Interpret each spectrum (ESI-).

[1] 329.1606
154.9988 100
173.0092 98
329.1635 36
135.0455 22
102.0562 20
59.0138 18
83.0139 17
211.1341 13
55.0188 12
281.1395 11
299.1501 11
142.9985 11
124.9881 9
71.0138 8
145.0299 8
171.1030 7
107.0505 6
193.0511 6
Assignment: Ion C16H25O7-, likely [M-H]- of C16H26O7; structure open. CE 27.5.
Structure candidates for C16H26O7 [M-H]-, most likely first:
  5-(2,3-dihydroxydodecanoyl)-3-hydroxyoxolane-2,4-dione, CCCCCCCCCC(O)C(O)C(=O)C1OC(=O)C(O)C1=O (14%)
  CC1CCC(C(C)C)C(OC(=O)CC(C(=O)O)C(O)C(=O)O)C1 (8%)
  not listed (78%)
Peaks:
  55.0188 C3H3O-
  59.0138 C2H3O2-
  71.0138 C3H3O2-
  83.0139 C4H3O2-
  107.0505 C7H7O-
  135.0455 C8H7O2-
  142.9985 C5H3O5-
  145.0299 C9H5O2-
  171.1030 C9H15O3-
  173.0092 C6H5O6-
  211.1341 C12H19O3-
  281.1395 C15H21O5-
  299.1501 C15H23O6-
  329.1635 C16H25O7- (precursor)

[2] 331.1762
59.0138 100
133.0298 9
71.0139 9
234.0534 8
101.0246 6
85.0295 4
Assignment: Ion C16H27O7-, likely [M-H]- of C16H28O7; structure open. CE 27.5.
Peaks:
  59.0138 C2H3O2-
  71.0139 C3H3O2-
  101.0246 C4H5O3-
  133.0298 C8H5O2-

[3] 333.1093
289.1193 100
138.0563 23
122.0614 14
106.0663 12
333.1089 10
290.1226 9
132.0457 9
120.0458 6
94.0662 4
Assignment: Ion C16H17N2O6-, likely [M-H]- of C16H18N2O6; structure open. CE 27.5.
Peaks:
  94.0662 C6H8N-
  106.0663 C7H8N-
  120.0458 C7H6NO-
  122.0614 C7H8NO-
  132.0457 C8H6NO-
  138.0563 C7H8NO2-
  289.1193 C15H17N2O4-
  333.1089 C16H17N2O6- (precursor)

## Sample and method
Species named by the depositors: Coriandrum sativum
Mass spectrometer: Q Exactive
Data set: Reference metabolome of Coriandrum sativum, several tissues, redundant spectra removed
